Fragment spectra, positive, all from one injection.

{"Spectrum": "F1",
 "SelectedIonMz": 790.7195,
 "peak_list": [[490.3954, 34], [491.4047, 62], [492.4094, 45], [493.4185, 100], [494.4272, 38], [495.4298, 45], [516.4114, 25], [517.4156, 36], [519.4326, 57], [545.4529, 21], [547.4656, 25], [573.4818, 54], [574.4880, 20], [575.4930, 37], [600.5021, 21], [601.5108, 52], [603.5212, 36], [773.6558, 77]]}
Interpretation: No confident match or formula. Retention time: 564 s.

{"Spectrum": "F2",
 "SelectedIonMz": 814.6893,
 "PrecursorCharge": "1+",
 "peak_list": [[467.4098, 3, "C29H55O4+"], [493.4239, 15, "C31H57O4+"], [515.4065, 3, "C33H55O4+"], [517.4242, 11, "C33H57O4+"], [519.4382, 12, "C33H59O4+"], [521.4544, 6, "C33H61O4+"], [541.4255, 5, "C35H57O4+"], [543.4373, 4, "C35H59O4+"], [547.4710, 3, "C35H63O4+"], [569.4536, 4, "C37H61O4+"], [571.4730, 3, "C37H63O4+"], [597.4860, 10, "C39H65O4+"], [599.5019, 6, "C39H67O4+"], [601.5144, 2], [625.5200, 4, "C41H69O4+"], [779.6559, 2, "C51H87O5+ loss of H2O + NH3"], [797.6630, 14, "C51H89O6+ loss of NH3"], [814.6905, 100, "precursor"]]}
Interpretation: Lipid: TG 48:5 (C51H88O6, [M+NH4]+). Retention time: 570 s.

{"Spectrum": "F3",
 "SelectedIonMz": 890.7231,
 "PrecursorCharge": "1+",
 "peak_list": [[279.2322, 3], [575.5023, 24, "C37H67O4+"], [577.5179, 56, "C37H69O4+"], [591.4975, 67, "C37H67O5+"], [593.5118, 17, "C37H69O5+"], [603.5349, 10, "C39H71O4+"], [617.5123, 100, "C39H69O5+"], [619.5274, 6, "C39H71O5+"], [873.7523, 28]]}
Interpretation: Tentative composition C57H96NO6+. Retention time: 571 s.

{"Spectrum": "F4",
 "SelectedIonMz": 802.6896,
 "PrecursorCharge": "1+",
 "peak_list": [[503.4062, 8, "C32H55O4+"], [505.4236, 16, "C32H57O4+"], [507.4394, 12, "C32H59O4+"], [517.4207, 4], [522.5255, 4, "C34H68NO2+"], [529.4194, 3], [543.4415, 4, "C35H59O4+"], [545.4512, 3], [559.4737, 4, "C36H63O4+"], [578.5211, 4], [579.5234, 4], [585.4836, 5], [587.5001, 4, "C38H67O4+"], [599.5005, 6, "C39H67O4+"], [601.5173, 7, "C39H69O4+"], [784.7525, 2], [785.6632, 9, "C50H89O6+ loss of NH3"], [802.6887, 100, "precursor"]]}
Interpretation: Ion formula C50H92NO6+; adduct and structure open. Class: Glycerolipids. Retention time: 572 s.

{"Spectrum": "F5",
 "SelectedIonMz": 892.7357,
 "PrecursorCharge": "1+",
 "peak_list": [[261.2218, 2], [337.2724, 1], [571.4686, 2, "C37H63O4+"], [573.4880, 2, "C37H65O4+"], [577.5168, 24, "C37H69O4+"], [579.5289, 2], [591.4996, 2, "C37H67O5+"], [593.5112, 17, "C37H69O5+"], [595.4700, 20, "C39H63O4+"], [597.4863, 35, "C39H65O4+"], [599.5016, 7, "C39H67O4+"], [618.5167, 1], [619.5276, 40, "C39H71O5+"], [857.6977, 3, "C57H93O5+ loss of H2O + NH3"], [875.7114, 20, "C57H95O6+ loss of NH3"], [892.7478, 100, "precursor"]]}
Interpretation: Level 3: TG 54:8 | C57H94O6 | [M+NH4]+. Retention time: 580 s.

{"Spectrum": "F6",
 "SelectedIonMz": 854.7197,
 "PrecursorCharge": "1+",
 "peak_list": [[337.2732, 2, "C21H37O3+"], [507.4340, 2], [533.4577, 6, "C34H61O4+"], [535.4709, 2, "C34H63O4+"], [557.4559, 5, "C36H61O4+"], [559.4711, 10, "C36H63O4+"], [561.4891, 3, "C36H65O4+"], [569.4615, 2], [595.4705, 4, "C39H63O4+"], [597.4853, 12, "C39H65O4+"], [599.4991, 5], [601.5204, 1, "C39H69O4+"], [611.5096, 2], [623.4932, 2, "C40H65NO4+•"], [772.6646, 2, "C52H86NO3+ loss of C2H10O3"], [837.6928, 7, "C54H93O6+ loss of NH3"], [847.6853, 2], [854.7200, 100, "precursor"]]}
Interpretation: Lipid: TG 51:6 (C54H92O6, [M+NH4]+). Sum composition; the individual chains are not resolved. Retention time: 582 s.

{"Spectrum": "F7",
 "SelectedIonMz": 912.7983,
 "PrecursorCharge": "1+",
 "peak_list": [[88.1133, 21], [599.4995, 4], [601.5165, 100, "C39H69O4+"], [603.5318, 8, "C39H71O4+"], [613.4809, 4], [895.7324, 20]]}
Interpretation: Likely formula C58H102O6 ([M+NH4]+, ion C58H106NO6+). Class: Glycerolipids. Retention time: 585 s.

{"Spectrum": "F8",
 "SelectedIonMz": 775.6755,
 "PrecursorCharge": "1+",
 "peak_list": [[263.2393, 3], [285.2388, 2], [337.2793, 1], [493.4273, 14, "C31H57O4+"], [495.4426, 30, "C31H59O4+"], [501.4563, 1], [519.4382, 22, "C33H59O4+"], [521.4578, 10, "C33H61O4+"], [529.4579, 1], [547.4733, 19, "C35H63O4+"], [549.4910, 7], [575.5024, 25, "C37H67O4+"], [577.5096, 6], [603.5337, 7, "C39H71O4+"], [715.4846, 2], [757.6674, 6, "C49H89O5+ loss of H2O"], [775.6799, 100, "precursor"]]}
Interpretation: Likely formula C49H90O6 ([M+H]+, ion C49H91O6+). Class: Glycerolipids. Retention time: 589 s.

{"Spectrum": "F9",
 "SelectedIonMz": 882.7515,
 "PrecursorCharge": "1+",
 "peak_list": [[197.0810, 1, "C10H13O4+"], [535.4725, 1, "C34H63O4+"], [561.4836, 16], [563.4938, 1], [583.4703, 2, "C38H63O4+"], [585.4828, 8], [587.5018, 7, "C38H67O4+"], [589.5093, 1], [595.4681, 2], [597.4863, 5, "C39H65O4+"], [599.5116, 2], [611.5074, 2], [623.5029, 4, "C41H67O4+"], [847.7092, 1], [864.8124, 2], [865.7222, 11, "C56H97O6+ loss of NH3"], [875.7111, 1], [882.7488, 100, "precursor"]]}
Interpretation: Level 3: TG 53:6 | C56H96O6 | [M+NH4]+. Retention time: 598 s.

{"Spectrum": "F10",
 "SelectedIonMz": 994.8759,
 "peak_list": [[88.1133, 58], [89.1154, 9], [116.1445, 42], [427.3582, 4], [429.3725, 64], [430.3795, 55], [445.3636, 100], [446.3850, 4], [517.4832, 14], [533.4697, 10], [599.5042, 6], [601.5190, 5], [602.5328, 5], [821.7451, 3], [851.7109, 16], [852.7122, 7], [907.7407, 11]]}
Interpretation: Unassigned. Retention time: 604 s.

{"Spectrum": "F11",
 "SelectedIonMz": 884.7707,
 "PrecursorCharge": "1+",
 "peak_list": [[261.2223, 1, "C18H29O+"], [535.4698, 1], [561.4844, 1, "C36H65O4+"], [563.4999, 4, "C36H67O4+"], [585.4854, 7, "C38H65O4+"], [587.5003, 17, "C38H67O4+"], [589.5135, 13], [597.4850, 7, "C39H65O4+"], [599.5002, 11, "C39H67O4+"], [601.5173, 3, "C39H69O4+"], [603.5389, 1], [611.5046, 1, "C40H67O4+"], [613.5133, 1], [625.5140, 2], [849.7325, 2, "C56H97O5+ loss of H2O + NH3"], [866.8260, 2], [867.7360, 14], [884.7649, 100, "precursor"]]}
Interpretation: Ion formula C56H102NO6+; adduct and structure open. Class: Glycerolipids. Retention time: 608 s.

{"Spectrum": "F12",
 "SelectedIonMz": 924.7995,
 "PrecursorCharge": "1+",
 "peak_list": [[269.2267, 1], [287.2364, 1, "C20H31O+"], [313.2544, 3], [315.2683, 1], [339.2895, 3, "C21H39O3+"], [575.5013, 8, "C37H67O4+"], [577.5169, 13, "C37H69O4+"], [601.5185, 5, "C39H69O4+"], [603.5330, 22, "C39H71O4+"], [623.5008, 1], [625.5174, 24, "C41H69O4+"], [627.5332, 8, "C41H71O4+"], [629.5484, 1], [651.5311, 16, "C43H71O4+"], [653.5460, 1, "C43H73O4+"], [889.7611, 2, "C59H101O5+ loss of H2O + NH3"], [907.7705, 20, "C59H103O6+ loss of NH3"], [924.7961, 100, "precursor"]]}
Interpretation: Lipid: TG 56:6 (C59H102O6, [M+NH4]+). Retention time: 619 s.

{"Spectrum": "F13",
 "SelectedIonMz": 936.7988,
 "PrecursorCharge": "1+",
 "peak_list": [[102.1290, 8], [103.1338, 2], [589.5125, 8], [591.5360, 24, "C38H71O4+"], [615.5396, 5], [637.5213, 9, "C42H69O4+"], [639.5471, 4], [649.4988, 5], [853.6963, 2], [854.7231, 43, "C54H96NO6+ loss of C6H10"], [919.7609, 7], [936.7970, 100, "precursor"]]}
Interpretation: Ion formula C60H106NO6+; adduct and structure open. Class: Glycerolipids. Retention time: 619 s.

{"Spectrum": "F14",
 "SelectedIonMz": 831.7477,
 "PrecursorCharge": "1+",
 "peak_list": [[285.2440, 2, "C17H33O3+"], [533.4844, 2], [546.4654, 2], [549.4849, 32, "C35H65O4+"], [551.5036, 26, "C35H67O4+"], [560.5136, 3], [575.5030, 49, "C37H67O4+"], [577.5168, 21, "C37H69O4+"], [603.5262, 10], [813.7134, 3], [831.7413, 100, "precursor"]]}
Interpretation: Likely formula C53H98O6 ([M+H]+, ion C53H99O6+). Class: Glycerolipids. Retention time: 620 s.

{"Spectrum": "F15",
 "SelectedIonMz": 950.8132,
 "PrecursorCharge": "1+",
 "peak_list": [[313.2502, 1], [315.2659, 1], [339.2917, 1], [601.5142, 8], [603.5325, 10, "C39H71O4+"], [629.5425, 1], [649.5148, 2, "C43H69O4+"], [651.5323, 21, "C43H71O4+"], [653.5452, 7], [677.5560, 1], [915.7761, 1, "C61H103O5+ loss of H2O + NH3"], [933.7827, 14], [950.8134, 100, "precursor"]]}
Interpretation: Ion formula C61H108NO6+; adduct and structure open. Class: Glycerolipids. Retention time: 622 s.

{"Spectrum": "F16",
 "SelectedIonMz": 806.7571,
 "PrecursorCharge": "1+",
 "peak_list": [[225.2595, 6], [507.4802, 22], [509.4923, 94, "C33H65O3+"], [519.4406, 3], [521.4441, 12, "C32H59NO4+•"], [533.4900, 11, "C35H65O3+"], [535.5063, 67, "C35H67O3+"], [537.5340, 6], [547.4644, 29], [549.4822, 30], [555.5544, 3], [561.5242, 100, "C37H69O3+"], [563.5358, 31], [589.5490, 20], [789.7223, 20], [806.7575, 96, "precursor"]]}
Interpretation: Likely formula C51H96O5 ([M+NH4]+, ion C51H100NO5+). Class: Glycerolipids. Retention time: 630 s.

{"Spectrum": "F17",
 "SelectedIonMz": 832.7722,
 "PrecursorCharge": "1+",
 "peak_list": [[533.4948, 8, "C35H65O3+"], [535.5052, 100, "C35H67O3+"], [537.5137, 5], [547.4714, 10, "C35H63O4+"], [549.4811, 3], [559.5079, 7, "C37H67O3+"], [561.5205, 88, "C37H69O3+"], [563.5378, 3], [573.4856, 20], [574.4902, 3], [575.5028, 7, "C37H67O4+"], [587.5389, 35, "C39H71O3+"], [589.5498, 10], [815.7392, 22], [832.7679, 92, "precursor"]]}
Interpretation: Level 4: C53H102NO5+. Retention time: 630 s.

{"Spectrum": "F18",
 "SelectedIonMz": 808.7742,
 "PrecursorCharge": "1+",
 "peak_list": [[509.4925, 46, "C33H65O3+"], [521.4575, 9], [523.4707, 9, "C33H63O4+"], [535.5080, 80, "C35H67O3+"], [537.5223, 77, "C35H69O3+"], [549.4906, 23], [551.4986, 7], [563.5383, 100, "C37H71O3+"], [565.5600, 11], [591.5720, 7, "C39H75O3+"], [791.7437, 24, "C51H99O5+ loss of NH3"], [808.7699, 98, "precursor"]]}
Interpretation: Likely formula C51H98O5 ([M+NH4]+, ion C51H102NO5+). Class: Glycerolipids. Retention time: 643 s.

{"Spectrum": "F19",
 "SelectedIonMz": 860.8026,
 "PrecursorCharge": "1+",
 "peak_list": [[561.5231, 59, "C37H69O3+"], [563.5379, 100, "C37H71O3+"], [573.4879, 5], [575.5009, 10], [587.5353, 28], [589.5526, 30], [601.5170, 14], [603.5341, 10], [843.7753, 21], [860.8033, 79, "precursor"]]}
Interpretation: C55H102O5, [M+NH4]+: TG O-52:3 or an isomer (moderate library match). Only the total of carbons and double bonds is known. Retention time: 646 s.

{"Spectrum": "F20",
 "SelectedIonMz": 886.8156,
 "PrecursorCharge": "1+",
 "peak_list": [[537.5211, 2], [587.5389, 54, "C39H71O3+"], [589.5554, 69, "C39H73O3+"], [599.5029, 4], [601.5161, 16, "C39H69O4+"], [603.5322, 3, "C39H71O4+"], [629.5387, 2], [869.7940, 23, "C57H105O5+ loss of NH3"], [886.8036, 100]]}
Interpretation: Likely formula C57H104O5 ([M+NH4]+, ion C57H108NO5+). Class: Glycerolipids. Retention time: 646 s.

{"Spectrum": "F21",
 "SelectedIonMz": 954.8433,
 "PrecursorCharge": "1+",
 "peak_list": [[287.2382, 1, "C20H31O+"], [315.2679, 1, "C22H35O+"], [339.2882, 1, "C21H39O3+"], [341.3014, 1], [597.4943, 1], [601.5101, 1], [605.5493, 10, "C39H73O4+"], [607.5644, 3, "C39H75O4+"], [625.5097, 2, "C40H67NO4+•"], [625.5299, 2], [633.5812, 10, "C41H77O4+"], [653.5460, 12, "C43H73O4+"], [655.5668, 9, "C43H75O4+"], [657.5859, 1], [659.5895, 1], [681.5820, 2, "C45H77O4+"], [937.8138, 10], [954.8477, 100, "precursor"]]}
Interpretation: Ion formula C61H112NO6+; adduct and structure open. Class: Glycerolipids. Retention time: 647 s.

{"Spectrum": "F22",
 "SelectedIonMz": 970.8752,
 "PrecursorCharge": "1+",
 "peak_list": [[88.1139, 1], [599.4986, 2], [599.5185, 1], [601.5164, 10, "C39H69O4+"], [603.5348, 4, "C39H71O4+"], [617.5569, 1], [629.5419, 1], [643.5707, 1], [657.5770, 2], [669.5686, 1], [671.5962, 15, "C44H79O4+"], [673.6104, 15, "C44H81O4+"], [675.6265, 1, "C44H83O4+"], [685.6099, 1, "C45H81O4+"], [935.8290, 1], [953.8245, 1], [953.8572, 3, "C62H113O6+ loss of NH3"], [970.8745, 100, "precursor"]]}
Interpretation: triacylglycerol; TG 59:4; C62H112O6; [M+NH4]+. Retention time: 654 s.

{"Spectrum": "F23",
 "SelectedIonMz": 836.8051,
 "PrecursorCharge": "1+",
 "peak_list": [[537.5225, 75, "C35H69O3+"], [549.4879, 13], [551.5019, 5, "C35H67O4+"], [563.5377, 100, "C37H71O3+"], [565.5541, 28, "C37H73O3+"], [577.5173, 16], [591.5695, 31, "C39H75O3+"], [819.7769, 17, "C53H103O5+ loss of NH3"], [836.8013, 48, "precursor"]]}
Interpretation: Tentative composition C53H106NO5+. Retention time: 656 s.

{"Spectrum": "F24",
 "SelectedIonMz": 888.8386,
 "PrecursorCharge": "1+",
 "peak_list": [[589.5537, 100, "C39H73O3+"], [591.5690, 82, "C39H75O3+"], [601.5181, 21], [603.5316, 9, "C39H71O4+"], [617.5829, 4, "C41H77O3+"], [871.8091, 20, "C57H107O5+ loss of NH3"], [888.8344, 63, "precursor"]]}
Interpretation: Tentative composition C57H110NO5+. Retention time: 659 s.

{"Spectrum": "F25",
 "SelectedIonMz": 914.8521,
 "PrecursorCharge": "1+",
 "peak_list": [[563.5356, 6], [566.5534, 6, "C36H72NO3+"], [575.5015, 5, "C37H67O4+"], [587.5337, 13], [589.5508, 13], [591.5620, 7], [601.5202, 10, "C39H69O4+"], [615.5676, 89, "C41H75O3+"], [617.5828, 100, "C41H77O3+"], [627.5305, 11], [628.5292, 6], [629.5410, 26, "C40H71NO4+•"], [641.5773, 12, "C42H75NO3+•"], [643.5994, 29, "C43H79O3+"], [669.6141, 6, "C45H81O3+"], [671.6198, 6], [897.7732, 7], [897.8225, 48, "C59H109O5+ loss of NH3"]]}
Interpretation: Ion formula C59H112NO5+; adduct and structure open. Class: Glycerolipids. Retention time: 659 s.

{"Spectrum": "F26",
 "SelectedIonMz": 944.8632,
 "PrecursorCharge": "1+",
 "peak_list": [[573.4852, 2, "C37H65O4+"], [575.5054, 1, "C37H67O4+"], [587.5004, 2, "C38H67O4+"], [601.5154, 14, "C39H69O4+"], [603.5278, 4], [615.5264, 3], [617.5430, 3], [629.5449, 2], [631.5657, 4, "C41H75O4+"], [643.5660, 2, "C42H75O4+"], [645.5795, 21, "C42H77O4+"], [647.5942, 20, "C42H79O4+"], [659.6083, 2], [671.5915, 2], [673.6082, 3], [927.8309, 3], [938.8224, 1], [944.8604, 100, "precursor"]]}
Interpretation: triacylglycerol; TG 57:3; C60H110O6; [M+NH4]+. Retention time: 659 s.

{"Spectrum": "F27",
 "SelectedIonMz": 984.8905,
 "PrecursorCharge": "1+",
 "peak_list": [[599.5015, 16, "C39H67O4+"], [601.5183, 13, "C39H69O4+"], [603.5352, 1], [627.5309, 3, "C41H71O4+"], [657.5800, 1], [659.5965, 2, "C43H79O4+"], [661.6117, 2, "C43H81O4+"], [683.5946, 1], [685.6108, 18, "C45H81O4+"], [687.6269, 38, "C45H83O4+"], [689.6419, 2, "C45H85O4+"], [949.8575, 1], [967.8669, 13, "C63H115O6+ loss of NH3"], [984.8919, 100, "precursor"]]}
Interpretation: Level 3: TG 60:4 | C63H114O6 | [M+NH4]+. Retention time: 666 s.

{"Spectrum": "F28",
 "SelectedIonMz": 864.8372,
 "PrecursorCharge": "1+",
 "peak_list": [[563.5353, 11], [565.5535, 92, "C37H73O3+"], [577.5157, 27], [591.5684, 100, "C39H75O3+"], [593.5851, 11, "C39H77O3+"], [605.5478, 3], [619.5959, 7], [847.8105, 15, "C55H107O5+ loss of NH3"], [864.8318, 76, "precursor"]]}
Interpretation: Tentative composition C55H110NO5+. Retention time: 671 s.

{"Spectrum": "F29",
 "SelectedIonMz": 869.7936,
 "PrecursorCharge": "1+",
 "peak_list": [[573.4840, 1, "C35H66NaO4+"], [591.5602, 1], [730.7547, 1], [796.7888, 1], [854.8245, 1], [867.0040, 1], [869.7881, 100, "precursor"]]}
Interpretation: Tentative composition C55H106NaO5+. Retention time: 671 s.

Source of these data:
Run type: pooled QC
Method: QTOF positive mode
Study: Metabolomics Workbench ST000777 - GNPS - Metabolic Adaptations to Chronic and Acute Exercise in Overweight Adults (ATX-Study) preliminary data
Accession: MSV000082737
